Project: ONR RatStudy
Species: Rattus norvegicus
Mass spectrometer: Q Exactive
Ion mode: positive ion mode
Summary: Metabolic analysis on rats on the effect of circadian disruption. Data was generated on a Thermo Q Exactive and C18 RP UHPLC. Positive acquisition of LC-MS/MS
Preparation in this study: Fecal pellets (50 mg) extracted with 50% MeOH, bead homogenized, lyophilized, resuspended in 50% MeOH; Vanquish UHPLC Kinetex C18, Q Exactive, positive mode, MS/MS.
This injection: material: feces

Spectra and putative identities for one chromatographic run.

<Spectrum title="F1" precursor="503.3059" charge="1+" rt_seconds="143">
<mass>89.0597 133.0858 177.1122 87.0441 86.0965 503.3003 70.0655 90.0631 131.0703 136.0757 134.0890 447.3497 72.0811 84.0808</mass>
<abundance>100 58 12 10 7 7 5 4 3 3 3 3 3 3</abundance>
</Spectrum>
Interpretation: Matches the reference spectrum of undecaethylene glycol. Formula C22H46O12, ion [M+H]+, structure OCCOCCOCCOCCOCCOCCOCCOCCOCCOCCOCCO.
Fragment ions: 503.3003 C22H47O12+ precursor; 177.1122 C8H17O4+ (piece *CCOCCOCCOCCO); 133.0858 C6H13O3+ (piece *CCOCCOCCO); 131.0703 C6H11O3+; 89.0597 C4H9O2+ (piece *CCOCCO); 87.0441 C4H7O2+

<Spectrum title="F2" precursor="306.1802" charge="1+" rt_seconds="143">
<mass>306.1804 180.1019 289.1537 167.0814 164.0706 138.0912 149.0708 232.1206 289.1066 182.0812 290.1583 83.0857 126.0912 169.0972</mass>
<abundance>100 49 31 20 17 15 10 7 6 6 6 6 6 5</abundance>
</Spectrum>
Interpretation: The ion is C16H24N3O3+. (p = 0.98).
Fragment ions: 306.1804 C16H24N3O3+ precursor; 289.1537 C16H21N2O3+ loss of NH3; 232.1206 C13H16N2O2+•; 182.0812 C9H12NO3+ loss of C7H12N2; 180.1019 C10H14NO2+ loss of C6H10N2O; 169.0972 C8H13N2O2+ loss of C8H11NO; 167.0814 C8H11N2O2+ loss of C8H13NO; 164.0706 C9H10NO2+ loss of C7H14N2O; 149.0708 C8H9N2O+ loss of C8H15NO2; 138.0912 C8H12NO+ loss of C8H12N2O2; 126.0912 C7H12NO+ loss of C9H12N2O2; 83.0857 C6H11+

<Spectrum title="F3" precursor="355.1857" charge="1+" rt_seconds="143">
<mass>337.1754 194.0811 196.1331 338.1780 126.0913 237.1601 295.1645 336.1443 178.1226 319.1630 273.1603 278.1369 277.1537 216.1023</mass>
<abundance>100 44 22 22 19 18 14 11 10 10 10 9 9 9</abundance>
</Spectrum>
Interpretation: C17H27N2O6+; most likely C17H26N2O6 as [M+H]+. No structure assigned. (p = 0.91).
Fragment ions: 337.1754 C17H25N2O5+ loss of H2O; 319.1630 C17H23N2O4+ loss of 2 H2O; 295.1645 C15H23N2O4+ loss of C2H4O2; 278.1369 C15H20NO4+ loss of C2H7NO2; 277.1537 C15H21N2O3+ loss of C2H6O3; 273.1603 C16H21N2O2+ loss of CH6O4; 237.1601 C13H21N2O2+ loss of C4H6O4; 196.1331 C11H18NO2+ loss of C6H9NO4; 194.0811 C10H12NO3+ loss of C7H15NO3; 178.1226 C11H16NO+ loss of C6H11NO5; 126.0913 C7H12NO+

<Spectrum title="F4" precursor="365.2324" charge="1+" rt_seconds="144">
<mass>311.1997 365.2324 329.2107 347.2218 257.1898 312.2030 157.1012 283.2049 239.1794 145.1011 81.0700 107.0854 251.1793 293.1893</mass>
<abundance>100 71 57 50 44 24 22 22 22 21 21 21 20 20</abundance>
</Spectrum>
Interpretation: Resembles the [M+H]+ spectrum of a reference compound (CC(CCC(=O)O)C1CCC2C3C(=O)C(O)C4CC(O)CCC4(C)C3CCC12C, m/z 407.2792); the precursor differs by -C3H6. Ion C21H33O5+, neutral C21H32O5. The link is tentative.
Fragment ions: 365.2324 C21H33O5+ precursor; 347.2218 C21H31O4+ loss of H2O; 329.2107 C21H29O3+ loss of 2 H2O; 311.1997 C21H27O2+ loss of 3 H2O; 293.1893 C21H25O+ loss of H8O4; 251.1793 C19H23+ loss of C2H10O5; 239.1794 C18H23+ loss of C3H10O5; 157.1012 C12H13+; 145.1011 C11H13+; 107.0854 C8H11+; 81.0700 C6H9+

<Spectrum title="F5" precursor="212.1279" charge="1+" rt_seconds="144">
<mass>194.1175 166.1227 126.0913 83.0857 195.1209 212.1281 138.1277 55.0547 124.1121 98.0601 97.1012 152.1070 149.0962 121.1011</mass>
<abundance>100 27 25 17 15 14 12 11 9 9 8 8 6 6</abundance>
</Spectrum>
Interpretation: The ion is C11H18NO3+. (p = 1.00).
Fragment ions: 212.1281 C11H18NO3+ precursor; 194.1175 C11H16NO2+ loss of H2O; 166.1227 C10H16NO+ loss of CH2O2; 152.1070 C9H14NO+ loss of C2H4O2; 149.0962 C10H13O+ loss of CH5NO2; 138.1277 C9H16N+ loss of C2H2O3; 126.0913 C7H12NO+ loss of C4H6O2; 124.1121 C8H14N+ loss of C3H4O3; 121.1011 C9H13+ loss of C2H5NO3; 98.0601 C5H8NO+ loss of C6H10O2; 97.1012 C7H13+ loss of C4H5NO3; 83.0857 C6H11+ loss of C5H7NO3; 55.0547 C4H7+ loss of C7H11NO3

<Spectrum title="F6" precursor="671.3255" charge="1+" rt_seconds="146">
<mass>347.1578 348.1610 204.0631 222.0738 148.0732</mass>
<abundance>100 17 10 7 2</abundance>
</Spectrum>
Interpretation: Not annotated.

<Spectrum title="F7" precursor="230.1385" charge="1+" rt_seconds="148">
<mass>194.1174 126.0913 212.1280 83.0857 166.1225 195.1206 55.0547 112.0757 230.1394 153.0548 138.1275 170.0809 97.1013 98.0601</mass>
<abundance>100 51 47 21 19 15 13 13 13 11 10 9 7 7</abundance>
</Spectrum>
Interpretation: C11H20NO4+; most likely C11H19NO4 as [M+H]+. No structure assigned. (p = 0.85).
Fragment ions: 230.1394 C11H20NO4+ precursor; 212.1280 C11H18NO3+ loss of H2O; 194.1174 C11H16NO2+ loss of 2 H2O; 170.0809 C8H12NO3+ loss of C3H8O; 166.1225 C10H16NO+ loss of CH2O2 + H2O; 153.0548 C8H9O3+ loss of C3H11NO; 138.1275 C9H16N+ loss of C2H4O4; 126.0913 C7H12NO+ loss of C4H8O3; 112.0757 C6H10NO+ loss of C5H10O3; 98.0601 C5H8NO+ loss of C6H12O3; 97.1013 C7H13+ loss of C4H7NO4; 83.0857 C6H11+ loss of C5H9NO4; 55.0547 C4H7+ loss of C7H13NO4

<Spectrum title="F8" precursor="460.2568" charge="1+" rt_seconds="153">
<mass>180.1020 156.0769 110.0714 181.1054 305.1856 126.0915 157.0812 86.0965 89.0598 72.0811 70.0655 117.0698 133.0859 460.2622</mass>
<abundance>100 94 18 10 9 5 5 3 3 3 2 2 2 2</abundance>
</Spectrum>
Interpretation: Not annotated.

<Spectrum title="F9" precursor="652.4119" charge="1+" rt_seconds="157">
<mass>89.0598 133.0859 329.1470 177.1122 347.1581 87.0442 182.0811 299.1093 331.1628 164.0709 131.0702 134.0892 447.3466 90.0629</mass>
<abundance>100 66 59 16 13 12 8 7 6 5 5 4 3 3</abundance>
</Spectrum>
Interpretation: The ion is C28H62NO15+. Class: Organooxygen compounds. (p = 0.97).
Fragment ions: 347.1581 C15H25NO8+•; 329.1470 C15H23NO7+•; 182.0811 C9H12NO3+; 177.1122 C8H17O4+; 164.0709 C9H10NO2+; 133.0859 C6H13O3+; 131.0702 C6H11O3+; 89.0598 C4H9O2+; 87.0442 C4H7O2+

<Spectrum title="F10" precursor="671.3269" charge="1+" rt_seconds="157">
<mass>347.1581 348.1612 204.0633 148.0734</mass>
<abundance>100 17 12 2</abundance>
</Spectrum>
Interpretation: No confident match or formula.

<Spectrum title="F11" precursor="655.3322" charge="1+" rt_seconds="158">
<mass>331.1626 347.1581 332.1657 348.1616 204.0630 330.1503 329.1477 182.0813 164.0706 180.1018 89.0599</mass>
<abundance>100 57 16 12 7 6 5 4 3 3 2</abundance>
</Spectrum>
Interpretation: Not annotated.

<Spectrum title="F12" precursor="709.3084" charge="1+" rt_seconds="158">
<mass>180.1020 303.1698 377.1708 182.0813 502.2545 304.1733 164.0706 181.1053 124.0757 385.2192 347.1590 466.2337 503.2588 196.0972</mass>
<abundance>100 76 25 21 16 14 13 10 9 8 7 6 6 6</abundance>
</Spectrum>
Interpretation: Unknown.

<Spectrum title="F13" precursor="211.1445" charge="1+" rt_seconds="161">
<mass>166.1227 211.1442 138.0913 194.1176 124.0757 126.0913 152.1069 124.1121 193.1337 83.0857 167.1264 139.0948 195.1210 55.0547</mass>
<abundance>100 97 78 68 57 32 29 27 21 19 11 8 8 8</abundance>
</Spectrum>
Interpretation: The ion is C11H19N2O2+. (p = 0.98).
Fragment ions: 211.1442 C11H19N2O2+ precursor; 194.1176 C11H16NO2+ loss of NH3; 193.1337 C11H17N2O+ loss of H2O; 166.1227 C10H16NO+ loss of CH3NO; 152.1069 C9H14NO+ loss of C2H5NO; 138.0913 C8H12NO+ loss of C3H7NO; 126.0913 C7H12NO+ loss of C4H7NO; 124.1121 C8H14N+ loss of C3H5NO2; 124.0757 C7H10NO+ loss of C4H9NO; 83.0857 C6H11+ loss of C5H8N2O2; 55.0547 C4H7+ loss of C7H12N2O2

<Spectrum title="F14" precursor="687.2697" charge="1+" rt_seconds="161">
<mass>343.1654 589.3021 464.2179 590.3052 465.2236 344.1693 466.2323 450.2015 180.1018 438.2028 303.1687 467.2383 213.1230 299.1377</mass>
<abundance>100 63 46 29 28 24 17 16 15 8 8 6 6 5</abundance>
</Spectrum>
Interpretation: No confident match or formula.

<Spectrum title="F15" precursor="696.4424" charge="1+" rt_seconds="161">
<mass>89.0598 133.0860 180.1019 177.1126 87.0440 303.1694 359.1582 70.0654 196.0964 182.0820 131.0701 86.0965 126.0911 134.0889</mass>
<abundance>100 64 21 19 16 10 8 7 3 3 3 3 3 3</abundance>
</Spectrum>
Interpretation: The ion is C30H66NO16+. (p = 0.99).
Fragment ions: 180.1019 C10H14NO2+; 177.1126 C8H17O4+; 133.0860 C6H13O3+; 89.0598 C4H9O2+; 87.0440 C4H7O2+

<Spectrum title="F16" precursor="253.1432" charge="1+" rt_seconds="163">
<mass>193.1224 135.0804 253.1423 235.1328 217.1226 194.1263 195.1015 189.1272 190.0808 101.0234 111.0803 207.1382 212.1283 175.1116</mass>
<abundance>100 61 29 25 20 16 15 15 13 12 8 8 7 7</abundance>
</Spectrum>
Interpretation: C14H21O4+; most likely C14H20O4 as [M+H]+. No structure assigned. (p = 0.82).
Fragment ions: 253.1423 C14H21O4+ precursor; 235.1328 C14H19O3+ loss of H2O; 217.1226 C14H17O2+ loss of 2 H2O; 207.1382 C13H19O2+ loss of CH2O2; 195.1015 C11H15O3+ loss of C3H6O; 193.1224 C12H17O2+ loss of C2H4O2; 189.1272 C13H17O+ loss of CH2O2 + H2O; 175.1116 C12H15O+ loss of C2H6O3; 135.0804 C9H11O+ loss of C5H10O3; 111.0803 C7H11O+ loss of C7H10O3; 101.0234 C4H5O3+ loss of C10H16O

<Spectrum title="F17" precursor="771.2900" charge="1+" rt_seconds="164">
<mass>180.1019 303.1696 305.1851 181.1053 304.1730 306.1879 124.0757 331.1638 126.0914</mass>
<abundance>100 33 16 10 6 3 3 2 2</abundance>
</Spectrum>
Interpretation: No confident match or formula.

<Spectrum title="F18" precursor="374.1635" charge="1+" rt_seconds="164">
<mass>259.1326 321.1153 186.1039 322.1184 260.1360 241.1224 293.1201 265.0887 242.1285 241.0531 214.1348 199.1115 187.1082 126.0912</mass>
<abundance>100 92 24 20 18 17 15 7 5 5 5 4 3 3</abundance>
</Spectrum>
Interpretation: C17H28NO6S+; most likely C17H24O6S as [M+NH4]+. No structure assigned. (p = 0.95).
Fragment ions: 321.1153 C17H21O4S+ loss of 2 H2O + NH3; 293.1201 C16H21O3S+ loss of CH7NO3; 265.0887 C14H17O3S+ loss of C3H11NO3; 259.1326 C16H19O3+ loss of CH9NO3S; 241.1224 C16H17O2+ loss of CH11NO4S; 241.0531 C11H13O4S+ loss of C6H15NO2; 199.1115 C14H15O+ loss of C3H13NO5S; 186.1039 C13H14O+•

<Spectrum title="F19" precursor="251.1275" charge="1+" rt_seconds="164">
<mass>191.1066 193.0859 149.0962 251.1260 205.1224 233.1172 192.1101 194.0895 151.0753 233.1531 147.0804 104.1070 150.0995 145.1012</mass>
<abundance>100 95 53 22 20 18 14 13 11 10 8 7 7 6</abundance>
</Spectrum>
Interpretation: C14H19O4+; most likely C14H18O4 as [M+H]+. No structure assigned. (p = 0.92).
Fragment ions: 251.1260 C14H19O4+ precursor; 233.1172 C14H17O3+ loss of H2O; 205.1224 C13H17O2+ loss of CH2O2; 193.0859 C11H13O3+ loss of C3H6O; 191.1066 C12H15O2+ loss of C2H4O2; 151.0753 C9H11O2+ loss of C5H8O2; 149.0962 C10H13O+ loss of C4H6O3; 147.0804 C10H11O+ loss of C4H8O3; 145.1012 C11H13+ loss of C3H6O4

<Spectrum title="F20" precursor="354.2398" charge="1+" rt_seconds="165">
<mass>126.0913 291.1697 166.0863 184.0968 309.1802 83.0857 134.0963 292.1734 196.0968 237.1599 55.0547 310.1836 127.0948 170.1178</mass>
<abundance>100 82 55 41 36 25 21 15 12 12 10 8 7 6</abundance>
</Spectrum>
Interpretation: The ion is C18H32N3O4+. (p = 0.96).
Fragment ions: 309.1802 C16H25N2O4+ loss of C2H7N; 291.1697 C16H23N2O3+ loss of C2H9NO; 237.1599 C13H21N2O2+ loss of C5H11NO2; 196.0968 C10H14NO3+ loss of C8H18N2O; 184.0968 C9H14NO3+ loss of C9H18N2O; 170.1178 C9H16NO2+ loss of C9H16N2O2; 166.0863 C9H12NO2+ loss of C9H20N2O2; 134.0963 C9H12N+; 126.0913 C7H12NO+; 83.0857 C6H11+; 55.0547 C4H7+

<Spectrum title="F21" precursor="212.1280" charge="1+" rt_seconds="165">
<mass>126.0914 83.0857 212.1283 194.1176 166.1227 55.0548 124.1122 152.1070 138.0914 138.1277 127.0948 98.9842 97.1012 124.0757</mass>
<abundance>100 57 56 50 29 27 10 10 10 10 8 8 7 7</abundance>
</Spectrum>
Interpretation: The ion is C11H18NO3+. (p = 1.00).
Fragment ions: 212.1283 C11H18NO3+ precursor; 194.1176 C11H16NO2+ loss of H2O; 166.1227 C10H16NO+ loss of CH2O2; 152.1070 C9H14NO+ loss of C2H4O2; 138.1277 C9H16N+ loss of C2H2O3; 138.0914 C8H12NO+ loss of C3H6O2; 126.0914 C7H12NO+ loss of C4H6O2; 124.1122 C8H14N+ loss of C3H4O3; 124.0757 C7H10NO+ loss of C4H8O2; 97.1012 C7H13+ loss of C4H5NO3; 83.0857 C6H11+ loss of C5H7NO3; 55.0548 C4H7+ loss of C7H11NO3

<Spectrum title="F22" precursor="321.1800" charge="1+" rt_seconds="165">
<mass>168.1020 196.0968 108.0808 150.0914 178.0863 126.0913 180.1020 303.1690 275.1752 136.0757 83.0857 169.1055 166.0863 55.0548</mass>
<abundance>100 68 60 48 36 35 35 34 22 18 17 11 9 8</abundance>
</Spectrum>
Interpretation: Ion formula probably C17H25N2O4+. (p = 0.78).
Fragment ions: 303.1690 C17H23N2O3+ loss of H2O; 275.1752 C16H23N2O2+ loss of CH2O2; 196.0968 C10H14NO3+ loss of C7H11NO; 180.1020 C10H14NO2+ loss of C7H11NO2; 178.0863 C10H12NO2+ loss of C7H13NO2; 168.1020 C9H14NO2+ loss of C8H11NO2; 166.0863 C9H12NO2+ loss of C8H13NO2; 150.0914 C9H12NO+ loss of C8H13NO3; 136.0757 C8H10NO+ loss of C9H15NO3; 126.0913 C7H12NO+ loss of C10H13NO3; 108.0808 C7H10N+; 83.0857 C6H11+; 55.0548 C4H7+

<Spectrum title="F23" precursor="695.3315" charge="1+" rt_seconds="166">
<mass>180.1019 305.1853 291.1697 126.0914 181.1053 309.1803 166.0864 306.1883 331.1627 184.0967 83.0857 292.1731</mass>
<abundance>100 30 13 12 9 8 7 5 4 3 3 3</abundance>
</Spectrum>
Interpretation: Not annotated.

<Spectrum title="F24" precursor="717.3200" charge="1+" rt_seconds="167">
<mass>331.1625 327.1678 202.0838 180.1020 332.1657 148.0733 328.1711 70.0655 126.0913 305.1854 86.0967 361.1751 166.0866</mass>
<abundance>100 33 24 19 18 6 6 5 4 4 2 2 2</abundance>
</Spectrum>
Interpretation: Unknown.

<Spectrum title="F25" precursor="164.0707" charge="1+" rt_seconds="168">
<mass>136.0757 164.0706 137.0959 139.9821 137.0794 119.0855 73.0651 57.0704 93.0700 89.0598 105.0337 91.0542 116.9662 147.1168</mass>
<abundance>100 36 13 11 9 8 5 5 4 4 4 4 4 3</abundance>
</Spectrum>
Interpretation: The ion is C9H10NO2+. (p = 1.00).
Fragment ions: 164.0706 C9H10NO2+ precursor; 136.0757 C8H10NO+ loss of CO; 93.0700 C7H9+ loss of C2HNO2
Structure candidates for C9H11NO3 [M+H-H2O]+, most likely first: 0.15 Tyrosine, NC(Cc1ccc(O)cc1)C(=O)O; 0.85 none of these

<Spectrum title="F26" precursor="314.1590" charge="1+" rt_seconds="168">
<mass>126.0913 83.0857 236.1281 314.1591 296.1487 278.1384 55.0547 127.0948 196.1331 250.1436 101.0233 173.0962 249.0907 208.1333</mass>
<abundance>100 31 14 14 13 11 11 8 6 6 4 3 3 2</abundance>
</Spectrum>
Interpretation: The ion is C15H24NO6+. Class: Carboxylic acids and derivatives. (p = 0.97).
Fragment ions: 314.1591 C15H24NO6+ precursor; 296.1487 C15H22NO5+ loss of H2O; 278.1384 C15H20NO4+ loss of 2 H2O; 250.1436 C14H20NO3+ loss of CH2O2 + H2O; 236.1281 C13H18NO3+ loss of C2H6O3; 196.1331 C11H18NO2+ loss of C4H6O4; 126.0913 C7H12NO+ loss of C8H12O5; 83.0857 C6H11+; 55.0547 C4H7+

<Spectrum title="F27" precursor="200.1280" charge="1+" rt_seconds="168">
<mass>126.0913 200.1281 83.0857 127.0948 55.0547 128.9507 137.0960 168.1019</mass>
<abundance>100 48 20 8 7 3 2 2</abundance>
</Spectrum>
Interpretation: C10H18NO3+; most likely C10H17NO3 as [M+H]+. No structure assigned. (p = 0.96).
Fragment ions: 200.1281 C10H18NO3+ precursor; 126.0913 C7H12NO+ loss of C3H6O2; 83.0857 C6H11+ loss of C4H7NO3; 55.0547 C4H7+ loss of C6H11NO3

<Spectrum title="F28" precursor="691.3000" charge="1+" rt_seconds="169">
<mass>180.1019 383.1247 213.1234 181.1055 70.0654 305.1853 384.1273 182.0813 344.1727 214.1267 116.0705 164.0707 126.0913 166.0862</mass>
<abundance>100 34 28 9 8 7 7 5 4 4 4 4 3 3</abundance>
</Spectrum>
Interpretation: Unknown.

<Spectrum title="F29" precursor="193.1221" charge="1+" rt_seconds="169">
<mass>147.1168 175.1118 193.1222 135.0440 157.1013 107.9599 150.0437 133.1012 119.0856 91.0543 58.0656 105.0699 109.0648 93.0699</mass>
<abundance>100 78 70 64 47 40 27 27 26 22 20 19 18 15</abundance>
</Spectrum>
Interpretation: The ion is C12H17O2+. Possibly formed in the source. (p = 0.99).
Fragment ions: 193.1222 C12H17O2+ precursor; 175.1118 C12H15O+ loss of H2O; 157.1013 C12H13+ loss of 2 H2O; 147.1168 C11H15+ loss of CH2O2; 135.0440 C8H7O2+ loss of C4H10; 133.1012 C10H13+ loss of C2H4O2; 119.0856 C9H11+ loss of C3H6O2; 109.0648 C7H9O+ loss of C5H8O; 105.0699 C8H9+ loss of C4H8O2; 93.0699 C7H9+ loss of C5H8O2; 91.0543 C7H7+ loss of C5H10O2

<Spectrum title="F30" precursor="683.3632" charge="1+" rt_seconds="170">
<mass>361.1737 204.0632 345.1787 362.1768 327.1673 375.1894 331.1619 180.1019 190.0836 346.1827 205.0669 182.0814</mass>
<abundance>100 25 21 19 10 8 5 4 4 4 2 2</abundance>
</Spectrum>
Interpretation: No annotation.

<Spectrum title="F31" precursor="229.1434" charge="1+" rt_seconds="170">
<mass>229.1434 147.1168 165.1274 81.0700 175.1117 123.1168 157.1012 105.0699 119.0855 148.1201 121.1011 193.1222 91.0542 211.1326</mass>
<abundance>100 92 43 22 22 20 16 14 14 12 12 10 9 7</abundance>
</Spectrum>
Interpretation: Level 3: C12H20O4 | [M+H]+ | FA 12:2;O2 or isomer. (fatty acid).
Fragment ions: 229.1434 C12H21O4+ precursor; 193.1222 C12H17O2+ loss of 2 H2O; 175.1117 C12H15O+ loss of 3 H2O; 165.1274 C11H17O+ loss of CH2O2 + H2O; 157.1012 C12H13+ loss of H8O4; 147.1168 C11H15+ loss of CH6O4; 123.1168 C9H15+ loss of C3H6O4; 121.1011 C9H13+ loss of C3H8O4; 119.0855 C9H11+ loss of C3H10O4; 105.0699 C8H9+ loss of C4H12O4; 91.0542 C7H7+ loss of C5H14O4; 81.0700 C6H9+ loss of C6H12O4

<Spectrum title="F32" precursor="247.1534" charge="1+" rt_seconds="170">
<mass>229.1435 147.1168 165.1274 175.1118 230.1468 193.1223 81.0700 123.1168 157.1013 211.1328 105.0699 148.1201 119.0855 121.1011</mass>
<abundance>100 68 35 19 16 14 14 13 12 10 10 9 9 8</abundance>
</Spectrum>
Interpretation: C12H23O5+; most likely C12H22O5 as [M+H]+. No structure assigned. (p = 0.99).
Fragment ions: 229.1435 C12H21O4+ loss of H2O; 211.1328 C12H19O3+ loss of 2 H2O; 193.1223 C12H17O2+ loss of 3 H2O; 175.1118 C12H15O+ loss of H8O4; 165.1274 C11H17O+ loss of CH6O4; 157.1013 C12H13+ loss of H10O5; 147.1168 C11H15+ loss of CH8O5; 123.1168 C9H15+ loss of C3H8O5; 121.1011 C9H13+ loss of C3H10O5; 119.0855 C9H11+ loss of C3H12O5; 105.0699 C8H9+ loss of C4H14O5; 81.0700 C6H9+ loss of C6H14O5
Structure candidates for C12H22O5 [M+H]+, most likely first: 0.43 3-hydroxydodecanedioic acid, O=C(O)CCCCCCCCC(O)CC(=O)O; 0.08 6-hydroxydodecanedioic acid, O=C(O)CCCCCC(O)CCCCC(=O)O; 0.05 5-hydroxydodecanedioic acid, O=C(O)CCCCCCC(O)CCCC(=O)O; 0.44 none of these

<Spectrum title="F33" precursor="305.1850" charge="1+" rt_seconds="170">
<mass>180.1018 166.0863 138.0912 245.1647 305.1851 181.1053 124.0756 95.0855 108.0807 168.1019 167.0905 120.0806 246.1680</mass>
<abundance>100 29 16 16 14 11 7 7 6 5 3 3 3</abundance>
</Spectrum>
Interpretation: The ion is C17H25N2O3+. (p = 0.98).
Fragment ions: 305.1851 C17H25N2O3+ precursor; 245.1647 C15H21N2O+ loss of C2H4O2; 180.1018 C10H14NO2+ loss of C7H11NO; 168.1019 C9H14NO2+ loss of C8H11NO; 166.0863 C9H12NO2+ loss of C8H13NO; 138.0912 C8H12NO+ loss of C9H13NO2; 124.0756 C7H10NO+ loss of C10H15NO2; 108.0807 C7H10N+ loss of C10H15NO3; 95.0855 C7H11+
